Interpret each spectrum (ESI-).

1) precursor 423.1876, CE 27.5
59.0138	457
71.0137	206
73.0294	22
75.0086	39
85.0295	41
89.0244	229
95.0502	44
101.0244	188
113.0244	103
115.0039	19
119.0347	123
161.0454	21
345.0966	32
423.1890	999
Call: Fragment formulas: 89.0244 C3H5O3-, 59.0138 C2H3O2-. Ion formula C18H31O11-; adduct and structure open.

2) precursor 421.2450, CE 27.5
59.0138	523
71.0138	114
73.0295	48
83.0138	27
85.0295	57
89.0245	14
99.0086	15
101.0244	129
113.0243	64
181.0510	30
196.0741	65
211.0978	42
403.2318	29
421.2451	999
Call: C20H37O9-; most likely C20H38O9 as [M-H]-. No structure assigned.

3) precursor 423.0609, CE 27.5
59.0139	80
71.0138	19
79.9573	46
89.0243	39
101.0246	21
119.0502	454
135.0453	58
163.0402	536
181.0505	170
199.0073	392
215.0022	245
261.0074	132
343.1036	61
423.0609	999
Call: C15H19O12S-; most likely C15H20O12S as [M-H]-. No structure assigned.
Ranked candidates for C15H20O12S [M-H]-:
O=C(O)C(Cc1ccc(OS(=O)(=O)O)cc1)OC1OC(CO)C(O)C(O)C1O (in silico), p=10%
O=C(OC1OC(CO)C(O)C(O)C1O)C(O)Cc1ccc(OS(=O)(=O)O)cc1 (in silico), p=6%
something else, p=84%

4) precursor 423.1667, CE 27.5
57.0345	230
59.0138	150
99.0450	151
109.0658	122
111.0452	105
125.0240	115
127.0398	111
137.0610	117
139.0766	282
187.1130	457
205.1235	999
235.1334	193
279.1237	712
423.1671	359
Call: C21H27O9-; most likely C21H28O9 as [M-H]-. No structure assigned. Class: Prenol lipids.
Ranked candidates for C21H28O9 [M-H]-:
CC(C=CC1(O)C(C)=CC(=O)CC1(C)COC(=O)CC(C)(O)CC(=O)O)=CC(=O)O, p=21%
CC(C=CC1(O)C(C)=CC(=O)CC1(C)CO)=CC(=O)OC(C)(CC(=O)O)CC(=O)O, p=7%
something else, p=72%

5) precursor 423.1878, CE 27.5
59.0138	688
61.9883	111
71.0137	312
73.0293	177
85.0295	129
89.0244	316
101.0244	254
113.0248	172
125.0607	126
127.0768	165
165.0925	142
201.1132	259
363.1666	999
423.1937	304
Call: Ion formula C18H31O11-; adduct and structure open.

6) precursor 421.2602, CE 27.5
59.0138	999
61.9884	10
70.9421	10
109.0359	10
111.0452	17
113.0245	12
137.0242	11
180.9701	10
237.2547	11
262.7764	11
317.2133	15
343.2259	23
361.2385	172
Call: Ion formula C24H37O6-; adduct and structure open.

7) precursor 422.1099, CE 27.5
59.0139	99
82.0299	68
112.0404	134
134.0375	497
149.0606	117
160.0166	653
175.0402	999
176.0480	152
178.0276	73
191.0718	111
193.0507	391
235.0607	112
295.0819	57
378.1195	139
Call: Tentative composition C19H20NO10-.

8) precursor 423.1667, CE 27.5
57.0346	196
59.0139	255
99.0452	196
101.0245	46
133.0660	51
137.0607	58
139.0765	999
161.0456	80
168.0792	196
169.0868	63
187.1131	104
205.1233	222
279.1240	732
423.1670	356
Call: C21H27O9-; most likely C21H28O9 as [M-H]-. No structure assigned.
Ranked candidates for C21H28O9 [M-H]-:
CC(C=CC1(O)C(C)=CC(=O)CC1(C)COC(=O)CC(C)(O)CC(=O)O)=CC(=O)O, p=21%
CC(C=CC1(O)C(C)=CC(=O)CC1(C)CO)=CC(=O)OC(C)(CC(=O)O)CC(=O)O, p=7%
something else, p=72%

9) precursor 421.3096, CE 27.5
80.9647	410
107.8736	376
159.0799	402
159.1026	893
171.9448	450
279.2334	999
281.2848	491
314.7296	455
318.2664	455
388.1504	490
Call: Not annotated.

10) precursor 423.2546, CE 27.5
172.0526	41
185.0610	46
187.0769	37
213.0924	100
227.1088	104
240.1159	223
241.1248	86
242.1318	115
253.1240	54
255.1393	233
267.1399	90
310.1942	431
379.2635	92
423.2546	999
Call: Assigned ions: 255.1393 C17H19O2-, 227.1088 C15H15O2-. C27H35O4-; most likely C27H36O4 as [M-H]-. No structure assigned.

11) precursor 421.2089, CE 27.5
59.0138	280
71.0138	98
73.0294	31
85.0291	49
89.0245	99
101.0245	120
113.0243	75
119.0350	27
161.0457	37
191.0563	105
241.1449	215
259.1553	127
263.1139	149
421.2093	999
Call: C19H33O10-; most likely C19H34O10 as [M-H]-. No structure assigned.

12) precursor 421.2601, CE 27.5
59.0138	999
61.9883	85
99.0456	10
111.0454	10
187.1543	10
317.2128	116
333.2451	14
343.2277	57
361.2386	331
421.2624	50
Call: Assigned ions: 361.2386 C22H33O4-, 59.0138 C2H3O2-. Ion formula C24H37O6-; adduct and structure open.

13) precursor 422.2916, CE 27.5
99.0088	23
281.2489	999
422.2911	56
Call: Ion formula C24H40NO5-; adduct and structure open.

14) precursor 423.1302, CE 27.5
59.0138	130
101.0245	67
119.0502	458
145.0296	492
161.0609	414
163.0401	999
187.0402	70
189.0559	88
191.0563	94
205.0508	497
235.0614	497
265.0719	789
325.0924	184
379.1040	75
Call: C20H23O10-; most likely C20H24O10 as [M-H]-. No structure assigned. Class: Cinnamic acids and derivatives.

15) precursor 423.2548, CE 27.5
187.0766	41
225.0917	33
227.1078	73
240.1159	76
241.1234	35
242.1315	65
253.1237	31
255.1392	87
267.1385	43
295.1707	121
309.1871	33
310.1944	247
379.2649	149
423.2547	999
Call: C27H35O4-; most likely C27H36O4 as [M-H]-. No structure assigned.

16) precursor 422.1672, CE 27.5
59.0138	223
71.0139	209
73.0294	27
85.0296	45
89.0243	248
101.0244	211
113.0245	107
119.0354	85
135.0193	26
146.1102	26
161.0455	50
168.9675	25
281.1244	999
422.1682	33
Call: Fragment formulas: 281.1244 C11H21O8-, 89.0243 C3H5O3-, 59.0138 C2H3O2-. Formula only (level 4): ion C17H28NO11-; adduct uncertain.

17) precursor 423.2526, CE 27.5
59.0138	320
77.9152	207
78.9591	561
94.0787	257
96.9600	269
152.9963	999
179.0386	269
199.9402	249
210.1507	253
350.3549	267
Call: No annotation.

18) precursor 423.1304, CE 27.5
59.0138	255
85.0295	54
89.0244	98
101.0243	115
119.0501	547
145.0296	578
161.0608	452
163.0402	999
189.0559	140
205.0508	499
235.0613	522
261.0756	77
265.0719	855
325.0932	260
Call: Assigned ions: 265.0719 C13H13O6-, 235.0613 C12H11O5-, 205.0508 C11H9O4-, 163.0402 C9H7O3-, 145.0296 C9H5O2-, 119.0501 C8H7O-. C20H23O10-; most likely C20H24O10 as [M-H]-. No structure assigned. Class: Cinnamic acids and derivatives.

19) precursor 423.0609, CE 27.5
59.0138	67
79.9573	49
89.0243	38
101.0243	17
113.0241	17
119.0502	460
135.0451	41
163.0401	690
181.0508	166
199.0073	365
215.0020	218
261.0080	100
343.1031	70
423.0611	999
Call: C15H19O12S-; most likely C15H20O12S as [M-H]-. No structure assigned.
Ranked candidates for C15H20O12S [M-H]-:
O=C(O)C(Cc1ccc(OS(=O)(=O)O)cc1)OC1OC(CO)C(O)C(O)C1O (in silico), p=10%
O=C(OC1OC(CO)C(O)C(O)C1O)C(O)Cc1ccc(OS(=O)(=O)O)cc1 (in silico), p=6%
something else, p=84%

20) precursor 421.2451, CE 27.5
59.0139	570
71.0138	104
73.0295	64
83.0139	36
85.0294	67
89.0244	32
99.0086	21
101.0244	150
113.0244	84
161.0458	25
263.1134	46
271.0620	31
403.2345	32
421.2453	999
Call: Main product ions: 113.0244 C5H5O3-, 101.0244 C4H5O3-, 85.0294 C4H5O2-, 73.0295 C3H5O2-, 71.0138 C3H3O2-, 59.0139 C2H3O2-. C20H37O9-; most likely C20H38O9 as [M-H]-. No structure assigned.

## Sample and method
Organism listed for the study: Coptis chinensis
Acquired on: Q Exactive
Dataset: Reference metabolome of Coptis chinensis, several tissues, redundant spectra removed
